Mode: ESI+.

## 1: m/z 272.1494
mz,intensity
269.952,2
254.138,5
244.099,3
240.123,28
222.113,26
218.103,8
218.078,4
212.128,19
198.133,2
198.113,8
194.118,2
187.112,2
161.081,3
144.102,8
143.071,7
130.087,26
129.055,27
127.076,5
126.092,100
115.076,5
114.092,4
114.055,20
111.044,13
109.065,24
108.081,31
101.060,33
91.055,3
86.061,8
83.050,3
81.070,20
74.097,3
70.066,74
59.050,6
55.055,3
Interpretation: Ion C13H22NO5+, likely [M+H]+ of C13H21NO5; structure open. Retention time: 262 s.
Annotated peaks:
  59.050 C3H7O+
  70.066 C4H8N+
  81.070 C6H9+ loss of C7H13NO5
  86.061 C4H8NO+ loss of C9H14O4
  101.060 C5H9O2+ loss of C8H13NO3
  108.081 C7H10N+ loss of C6H12O5
  109.065 C7H9O+ loss of C6H13NO4
  111.044 C6H7O2+ loss of C7H15NO3
  114.055 C5H8NO2+ loss of C8H14O3
  115.076 C6H11O2+ loss of C7H11NO3
  126.092 C7H12NO+ loss of C6H10O4
  127.076 C7H11O2+ loss of C6H11NO3
  129.055 C6H9O3+ loss of C7H13NO2
  130.087 C6H12NO2+ loss of C7H10O3
  143.071 C7H11O3+ loss of C6H11NO2
  144.102 C7H14NO2+ loss of C6H8O3
  198.113 C10H16NO3+ loss of C3H6O2
  212.128 C11H18NO3+ loss of C2H4O2
  218.103 C9H16NO5+ loss of C4H6
  222.113 C12H16NO3+ loss of CH6O2
  240.123 C12H18NO4+ loss of CH4O

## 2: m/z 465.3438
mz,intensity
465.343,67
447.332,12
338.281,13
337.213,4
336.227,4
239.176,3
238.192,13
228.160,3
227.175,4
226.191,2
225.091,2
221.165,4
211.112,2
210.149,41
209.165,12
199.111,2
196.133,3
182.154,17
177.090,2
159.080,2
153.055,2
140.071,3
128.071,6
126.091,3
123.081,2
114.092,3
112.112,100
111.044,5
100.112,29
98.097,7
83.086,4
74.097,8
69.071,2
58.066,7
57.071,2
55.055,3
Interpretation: Composition C25H45N4O4+; not identified further. Retention time: 294 s.
Annotated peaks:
  58.066 C3H8N+
  74.097 C4H12N+
  98.097 C6H12N+
  100.112 C6H14N+
  111.044 C6H7O2+
  112.112 C7H14N+
  128.071 C6H10NO2+
  182.154 C11H20NO+
  209.165 C12H21N2O+
  210.149 C12H20NO2+
  221.165 C13H21N2O+
  238.192 C13H24N3O+
  338.281 C19H36N3O2+ loss of C6H9NO2
  465.343 C25H45N4O4+ (precursor)

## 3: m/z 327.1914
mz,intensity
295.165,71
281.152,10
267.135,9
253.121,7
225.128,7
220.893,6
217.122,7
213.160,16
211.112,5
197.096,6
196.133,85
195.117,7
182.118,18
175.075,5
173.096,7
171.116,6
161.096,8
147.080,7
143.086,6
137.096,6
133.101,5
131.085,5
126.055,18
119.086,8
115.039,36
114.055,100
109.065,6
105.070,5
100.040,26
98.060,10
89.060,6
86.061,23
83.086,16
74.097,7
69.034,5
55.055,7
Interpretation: Composition C16H27N2O5+; not identified further. Retention time: 295 s.
Annotated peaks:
  55.055 C4H7+
  69.034 C4H5O+
  74.097 C4H12N+
  83.086 C6H11+
  86.061 C4H8NO+
  89.060 C4H9O2+
  98.060 C5H8NO+
  100.040 C4H6NO2+
  105.070 C8H9+
  109.065 C7H9O+
  114.055 C5H8NO2+
  115.039 C5H7O3+
  119.086 C9H11+
  126.055 C6H8NO2+
  131.085 C10H11+ loss of C6H16N2O5
  133.101 C10H13+ loss of C6H14N2O5
  137.096 C9H13O+ loss of C7H14N2O4
  143.086 C11H11+ loss of C5H16N2O5
  147.080 C10H11O+ loss of C6H16N2O4
  161.096 C11H13O+ loss of C5H14N2O4
  173.096 C12H13O+ loss of C4H14N2O4
  175.075 C11H11O2+ loss of C5H16N2O3
  182.118 C10H16NO2+ loss of C6H11NO3
  195.117 C15H15+ loss of CH12N2O5
  196.133 C11H18NO2+ loss of C5H9NO3
  211.112 C15H15O+ loss of CH12N2O4
  213.160 C11H21N2O2+ loss of C5H6O3
  267.135 C13H19N2O4+ loss of C3H8O
  295.165 C15H23N2O4+ loss of CH4O

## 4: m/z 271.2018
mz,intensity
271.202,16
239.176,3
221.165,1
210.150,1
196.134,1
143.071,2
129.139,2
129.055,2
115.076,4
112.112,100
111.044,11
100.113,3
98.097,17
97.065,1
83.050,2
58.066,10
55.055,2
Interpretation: Composition C14H27N2O3+; not identified further. Retention time: 301 s.
Annotated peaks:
  58.066 C3H8N+
  98.097 C6H12N+ loss of C8H15NO3
  111.044 C6H7O2+ loss of C8H20N2O
  112.112 C7H14N+ loss of C7H13NO3
  115.076 C6H11O2+ loss of C8H16N2O
  271.202 C14H27N2O3+ (precursor)

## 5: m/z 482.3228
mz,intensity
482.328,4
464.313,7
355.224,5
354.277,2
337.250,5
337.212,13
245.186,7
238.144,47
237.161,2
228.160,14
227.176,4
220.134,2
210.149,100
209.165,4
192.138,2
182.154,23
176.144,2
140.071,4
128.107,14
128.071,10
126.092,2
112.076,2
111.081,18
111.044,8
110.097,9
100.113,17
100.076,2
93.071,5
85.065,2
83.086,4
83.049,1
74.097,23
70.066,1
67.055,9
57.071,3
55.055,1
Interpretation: Tentative composition C25H44N3O6+. Retention time: 306 s.
Annotated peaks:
  67.055 C5H7+
  74.097 C4H12N+
  83.086 C6H11+
  93.071 C7H9+
  100.113 C6H14N+
  110.097 C7H12N+
  111.044 C6H7O2+
  111.081 C7H11O+
  128.071 C6H10NO2+
  128.107 C7H14NO+
  140.071 C7H10NO2+
  182.154 C11H20NO+
  209.165 C12H21N2O+
  210.149 C12H20NO2+
  228.160 C12H22NO3+
  238.144 C13H20NO3+
  245.186 C12H25N2O3+
  337.250 C19H33N2O3+ loss of C6H11NO3
  355.224 C18H31N2O5+ loss of C7H13NO
  464.313 C25H42N3O5+ loss of H2O
  482.328 C25H44N3O6+ (precursor)

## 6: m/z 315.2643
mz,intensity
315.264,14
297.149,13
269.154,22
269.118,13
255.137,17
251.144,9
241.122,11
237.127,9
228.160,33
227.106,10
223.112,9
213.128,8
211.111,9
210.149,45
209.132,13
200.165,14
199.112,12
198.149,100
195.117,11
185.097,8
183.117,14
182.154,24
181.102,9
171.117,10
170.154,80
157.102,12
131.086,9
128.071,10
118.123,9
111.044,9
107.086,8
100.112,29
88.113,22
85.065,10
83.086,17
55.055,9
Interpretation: Ion C17H35N2O3+, likely [M+H]+ of C17H34N2O3; structure open. Retention time: 327 s.
Annotated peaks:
  55.055 C4H7+
  83.086 C6H11+
  85.065 C5H9O+
  88.113 C5H14N+
  100.112 C6H14N+
  107.086 C8H11+
  111.044 C6H7O2+
  118.123 C6H16NO+ loss of C11H19NO2
  128.071 C6H10NO2+ loss of C11H25NO
  131.086 C10H11+ loss of C7H24N2O3
  157.102 C12H13+ loss of C5H22N2O3
  170.154 C10H20NO+ loss of C7H15NO2
  171.117 C13H15+ loss of C4H20N2O3
  182.154 C11H20NO+ loss of C6H15NO2
  198.149 C11H20NO2+ loss of C6H15NO
  200.165 C11H22NO2+ loss of C6H13NO
  228.160 C12H22NO3+ loss of C5H13N
  315.264 C17H35N2O3+ (precursor)

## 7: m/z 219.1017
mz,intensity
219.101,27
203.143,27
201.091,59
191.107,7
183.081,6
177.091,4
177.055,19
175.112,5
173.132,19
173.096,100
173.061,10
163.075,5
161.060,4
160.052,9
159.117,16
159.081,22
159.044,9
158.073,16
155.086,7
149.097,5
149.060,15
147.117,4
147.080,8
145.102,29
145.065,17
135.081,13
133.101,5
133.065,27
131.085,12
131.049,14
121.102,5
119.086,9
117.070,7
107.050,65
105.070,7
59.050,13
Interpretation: Composition C13H15O3+; not identified further. Retention time: 338 s.
Annotated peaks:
  59.050 C3H7O+ loss of C10H8O2
  105.070 C8H9+ loss of C5H6O3
  107.050 C7H7O+ loss of C6H8O2
  117.070 C9H9+ loss of C4H6O3
  119.086 C9H11+ loss of C4H4O3
  121.102 C9H13+ loss of C4H2O3
  131.049 C9H7O+ loss of C4H8O2
  131.085 C10H11+ loss of C3H4O3
  133.065 C9H9O+ loss of C4H6O2
  133.101 C10H13+ loss of C3H2O3
  135.081 C9H11O+ loss of C4H4O2
  145.065 C10H9O+ loss of C3H6O2
  145.102 C11H13+ loss of C2H2O3
  147.080 C10H11O+ loss of C3H4O2
  147.117 C11H15+ loss of C2O3
  149.060 C9H9O2+ loss of C4H6O
  149.097 C10H13O+ loss of C3H2O2
  155.086 C12H11+ loss of CH2O2 + H2O
  158.073 C11H10O+•
  159.044 C10H7O2+ loss of C3H8O
  159.081 C11H11O+ loss of C2H4O2
  161.060 C10H9O2+ loss of C3H6O
  163.075 C10H11O2+ loss of C3H4O
  173.061 C11H9O2+ loss of C2H6O
  173.096 C12H13O+ loss of CH2O2
  175.112 C12H15O+ loss of CO2
  177.055 C10H9O3+ loss of C3H6
  177.091 C11H13O2+ loss of C2H2O
  183.081 C13H11O+ loss of 2 H2O
  191.107 C12H15O2+ loss of CO
  201.091 C13H13O2+ loss of H2O
  219.101 C13H15O3+ (precursor)

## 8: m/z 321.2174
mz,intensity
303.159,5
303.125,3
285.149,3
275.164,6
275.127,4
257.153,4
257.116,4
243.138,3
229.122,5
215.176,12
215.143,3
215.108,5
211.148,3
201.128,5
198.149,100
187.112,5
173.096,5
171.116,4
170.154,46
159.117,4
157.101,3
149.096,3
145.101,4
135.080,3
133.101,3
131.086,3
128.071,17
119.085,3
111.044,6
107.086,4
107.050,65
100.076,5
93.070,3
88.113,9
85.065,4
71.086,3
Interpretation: Ion C18H29N2O3+, likely [M+H]+ of C18H28N2O3; structure open. Retention time: 344 s.
Annotated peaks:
  88.113 C5H14N+
  100.076 C5H10NO+
  107.050 C7H7O+
  111.044 C6H7O2+
  128.071 C6H10NO2+ loss of C12H19NO
  145.101 C11H13+ loss of C7H16N2O3
  159.117 C12H15+ loss of C6H14N2O3
  170.154 C10H20NO+ loss of C8H9NO2
  173.096 C12H13O+ loss of C6H16N2O2
  187.112 C13H15O+ loss of C5H14N2O2
  198.149 C11H20NO2+ loss of C7H9NO
  201.128 C14H17O+ loss of C4H12N2O2
  215.176 C11H23N2O2+ loss of C7H6O

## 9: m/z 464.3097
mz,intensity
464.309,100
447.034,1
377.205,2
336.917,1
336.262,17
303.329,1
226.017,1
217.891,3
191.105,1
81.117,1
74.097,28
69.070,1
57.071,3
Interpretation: Ion C23H43N3NaO5+, likely [M+Na]+ of C23H43N3O5; structure open. Another ion of the same compound would help confirm this. Retention time: 347 s.
Annotated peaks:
  57.071 C4H9+
  74.097 C4H12N+
  191.105 C10H16NaO2+
  464.309 C23H43N3NaO5+ (precursor)

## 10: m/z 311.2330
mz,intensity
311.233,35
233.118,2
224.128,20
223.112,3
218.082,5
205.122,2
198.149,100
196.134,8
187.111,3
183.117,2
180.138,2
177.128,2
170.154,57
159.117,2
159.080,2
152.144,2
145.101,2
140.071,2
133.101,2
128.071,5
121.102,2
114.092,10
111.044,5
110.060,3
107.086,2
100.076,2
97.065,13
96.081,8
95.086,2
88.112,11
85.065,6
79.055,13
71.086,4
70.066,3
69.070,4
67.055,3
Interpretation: Composition C17H31N2O3+; not identified further. Retention time: 348 s.
Annotated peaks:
  79.055 C6H7+
  85.065 C5H9O+
  88.112 C5H14N+
  96.081 C6H10N+
  97.065 C6H9O+
  111.044 C6H7O2+
  114.092 C6H12NO+ loss of C11H19NO2
  128.071 C6H10NO2+ loss of C11H21NO
  170.154 C10H20NO+ loss of C7H11NO2
  196.134 C11H18NO2+ loss of C6H13NO
  198.149 C11H20NO2+ loss of C6H11NO
  224.128 C12H18NO3+ loss of C5H13N
  311.233 C17H31N2O3+ (precursor)

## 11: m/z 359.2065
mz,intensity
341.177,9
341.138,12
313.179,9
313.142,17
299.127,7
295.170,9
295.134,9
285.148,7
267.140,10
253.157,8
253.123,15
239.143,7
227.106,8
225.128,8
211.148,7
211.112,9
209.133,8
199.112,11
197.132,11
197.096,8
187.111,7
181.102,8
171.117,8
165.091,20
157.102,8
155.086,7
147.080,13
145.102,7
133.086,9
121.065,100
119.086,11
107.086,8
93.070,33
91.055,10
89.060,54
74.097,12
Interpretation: Ion C18H31O7+, likely [M+H]+ of C18H30O7; structure open. Retention time: 352 s.
Candidates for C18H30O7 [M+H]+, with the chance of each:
  OCCOCCOCCOCCOCCOCCOc1ccccc1 (0.44)
  not listed (0.56)
Annotated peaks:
  89.060 C4H9O2+
  91.055 C7H7+
  93.070 C7H9+
  107.086 C8H11+
  119.086 C9H11+
  121.065 C8H9O+
  133.086 C6H13O3+
  145.102 C11H13+
  147.080 C10H11O+
  155.086 C12H11+
  157.102 C12H13+
  165.091 C10H13O2+ loss of C8H18O5
  171.117 C13H15+ loss of C5H16O7
  181.102 C14H13+ loss of C4H18O7
  197.096 C14H13O+ loss of C4H18O6
  209.133 C16H17+ loss of C2H14O7
  211.112 C15H15O+ loss of C3H16O6
  211.148 C16H19+ loss of C2H12O7
  225.128 C16H17O+ loss of C2H14O6
  239.143 C17H19O+ loss of CH12O6

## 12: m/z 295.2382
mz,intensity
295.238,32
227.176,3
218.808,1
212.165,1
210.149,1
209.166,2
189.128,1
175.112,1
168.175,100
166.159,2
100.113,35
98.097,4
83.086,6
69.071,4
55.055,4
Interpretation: Composition C17H31N2O2+; not identified further. Retention time: 363 s.
Annotated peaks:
  83.086 C6H11+
  98.097 C6H12N+ loss of C11H19NO2
  100.113 C6H14N+ loss of C11H17NO2
  168.175 C11H22N+ loss of C6H9NO2
  295.238 C17H31N2O2+ (precursor)

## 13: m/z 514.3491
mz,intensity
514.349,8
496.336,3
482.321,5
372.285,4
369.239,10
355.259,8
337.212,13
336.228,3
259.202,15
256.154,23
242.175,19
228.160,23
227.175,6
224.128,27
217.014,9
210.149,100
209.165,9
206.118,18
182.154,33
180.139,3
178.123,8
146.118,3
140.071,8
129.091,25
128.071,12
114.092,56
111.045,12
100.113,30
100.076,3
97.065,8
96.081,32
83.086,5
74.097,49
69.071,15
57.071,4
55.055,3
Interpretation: Ion C26H48N3O7+, likely [M+H]+ of C26H47N3O7; structure open. Class: Fatty Acyls. Retention time: 364 s.
Candidates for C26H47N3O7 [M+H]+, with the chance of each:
  COC(=O)CCCCCNC(=O)CCCCCNC(=O)CCCCCNC(=O)CCCCC(=O)OC (0.46)
  not listed (0.54)
Annotated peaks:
  57.071 C4H9+
  69.071 C5H9+
  74.097 C4H12N+
  83.086 C6H11+
  96.081 C6H10N+
  97.065 C6H9O+
  100.113 C6H14N+
  111.045 C6H7O2+
  114.092 C6H12NO+
  128.071 C6H10NO2+
  129.091 C7H13O2+
  140.071 C7H10NO2+
  178.123 C11H16NO+
  182.154 C11H20NO+
  206.118 C12H16NO2+
  209.165 C12H21N2O+
  210.149 C12H20NO2+
  224.128 C12H18NO3+
  227.175 C12H23N2O2+
  228.160 C12H22NO3+
  242.175 C13H24NO3+
  256.154 C13H22NO4+
  259.202 C13H27N2O3+
  369.239 C19H33N2O5+ loss of C7H15NO2
  514.349 C26H48N3O7+ (precursor)

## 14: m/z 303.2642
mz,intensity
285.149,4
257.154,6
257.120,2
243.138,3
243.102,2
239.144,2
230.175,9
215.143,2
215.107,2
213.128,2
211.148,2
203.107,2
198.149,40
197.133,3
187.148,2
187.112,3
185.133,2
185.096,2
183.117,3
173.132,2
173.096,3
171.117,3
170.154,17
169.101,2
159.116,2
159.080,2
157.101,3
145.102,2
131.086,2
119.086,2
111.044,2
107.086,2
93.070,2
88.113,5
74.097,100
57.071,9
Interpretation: Composition C16H35N2O3+; not identified further. Another ion of the same compound would help confirm this. Retention time: 384 s.
Annotated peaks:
  57.071 C4H9+
  74.097 C4H12N+
  88.113 C5H14N+
  170.154 C10H20NO+ loss of C6H15NO2
  230.175 C12H24NO3+ loss of C4H11N

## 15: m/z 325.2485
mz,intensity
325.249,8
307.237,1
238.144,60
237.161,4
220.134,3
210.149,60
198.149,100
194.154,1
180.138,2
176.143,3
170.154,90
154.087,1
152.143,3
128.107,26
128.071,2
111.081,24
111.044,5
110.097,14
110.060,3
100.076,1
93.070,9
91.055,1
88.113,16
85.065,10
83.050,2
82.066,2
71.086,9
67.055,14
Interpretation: Composition C18H33N2O3+; not identified further. Retention time: 388 s.
Annotated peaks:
  67.055 C5H7+
  71.086 C5H11+
  85.065 C5H9O+
  88.113 C5H14N+
  93.070 C7H9+
  110.097 C7H12N+
  111.044 C6H7O2+
  111.081 C7H11O+
  128.107 C7H14NO+ loss of C11H19NO2
  170.154 C10H20NO+ loss of C8H13NO2
  198.149 C11H20NO2+ loss of C7H13NO
  210.149 C12H20NO2+ loss of C6H13NO
  238.144 C13H20NO3+ loss of C5H13N
  325.249 C18H33N2O3+ (precursor)

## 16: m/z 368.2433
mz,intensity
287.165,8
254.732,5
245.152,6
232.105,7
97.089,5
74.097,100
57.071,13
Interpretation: Composition C20H34NO5+; not identified further. Retention time: 410 s.
Annotated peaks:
  57.071 C4H9+
  74.097 C4H12N+
  287.165 C18H23O3+ loss of C2H11NO2

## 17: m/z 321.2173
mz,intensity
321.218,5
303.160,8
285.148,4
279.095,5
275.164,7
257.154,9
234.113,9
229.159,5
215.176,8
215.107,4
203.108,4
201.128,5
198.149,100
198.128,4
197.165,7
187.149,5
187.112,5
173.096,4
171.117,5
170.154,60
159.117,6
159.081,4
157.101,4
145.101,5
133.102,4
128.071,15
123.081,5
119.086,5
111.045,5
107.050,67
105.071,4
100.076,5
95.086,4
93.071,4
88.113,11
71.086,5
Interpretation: Ion C18H29N2O3+, likely [M+H]+ of C18H28N2O3; structure open. Retention time: 411 s.
Annotated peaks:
  71.086 C5H11+
  88.113 C5H14N+
  100.076 C5H10NO+
  105.071 C8H9+
  107.050 C7H7O+
  111.045 C6H7O2+
  119.086 C9H11+
  123.081 C8H11O+ loss of C10H18N2O2
  128.071 C6H10NO2+ loss of C12H19NO
  145.101 C11H13+ loss of C7H16N2O3
  159.117 C12H15+ loss of C6H14N2O3
  170.154 C10H20NO+ loss of C8H9NO2
  171.117 C13H15+ loss of C5H14N2O3
  173.096 C12H13O+ loss of C6H16N2O2
  187.112 C13H15O+ loss of C5H14N2O2
  187.149 C14H19+ loss of C4H10N2O3
  197.165 C11H21N2O+ loss of C7H8O2
  198.149 C11H20NO2+ loss of C7H9NO
  201.128 C14H17O+ loss of C4H12N2O2
  203.108 C13H15O2+ loss of C5H14N2O
  215.176 C11H23N2O2+ loss of C7H6O
  229.159 C16H21O+ loss of C2H8N2O2
  234.113 C13H16NO3+ loss of C5H13N
  257.154 C17H21O2+ loss of CH8N2O
  321.218 C18H29N2O3+ (precursor)

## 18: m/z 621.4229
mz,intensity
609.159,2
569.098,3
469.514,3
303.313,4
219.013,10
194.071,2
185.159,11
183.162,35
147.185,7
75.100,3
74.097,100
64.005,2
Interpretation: Unassigned. Retention time: 467 s.

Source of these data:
Source given for the study: environmental samples
Acquired on: Q Exactive HF
Preparation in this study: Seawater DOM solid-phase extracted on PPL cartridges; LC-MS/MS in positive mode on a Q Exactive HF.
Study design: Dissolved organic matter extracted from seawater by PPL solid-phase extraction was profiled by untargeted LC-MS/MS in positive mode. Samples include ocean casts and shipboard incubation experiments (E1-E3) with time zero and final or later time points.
Sample: material: seawater dissolved organic matter; extract: PPL solid-phase extraction; setting: incubation experiment E2; method: LC-MS/MS positive mode, Q Exactive HF
Study: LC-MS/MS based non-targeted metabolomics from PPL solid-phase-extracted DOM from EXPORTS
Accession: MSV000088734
